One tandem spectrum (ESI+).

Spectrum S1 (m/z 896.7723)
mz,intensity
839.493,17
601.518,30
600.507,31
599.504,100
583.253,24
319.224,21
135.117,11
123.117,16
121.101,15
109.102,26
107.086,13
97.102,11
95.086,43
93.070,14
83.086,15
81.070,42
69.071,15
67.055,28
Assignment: Level 3: TG 54:6 | C57H98O6 | [M+NH4]+. Retention time: 13.3 min.
Peak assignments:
  67.055 C5H7+
  69.071 C5H9+
  81.070 C6H9+
  83.086 C6H11+
  93.070 C7H9+
  95.086 C7H11+
  97.102 C7H13+
  107.086 C8H11+
  109.102 C8H13+
  121.101 C9H13+
  123.117 C9H15+
  135.117 C10H15+
  599.504 C39H67O4+
  601.518 C39H69O4+

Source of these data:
Listed for the study as a whole: Synechococcus, environmental samples
MS platform: Q Exactive HF-X
Preparation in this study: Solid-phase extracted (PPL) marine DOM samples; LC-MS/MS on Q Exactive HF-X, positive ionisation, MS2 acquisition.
Method: positive mode, MS2, Q Exactive HF-X
Project: DOM Interlab-LCMS 2021 - lab 18
Tags: DOM, Interlab LCMS
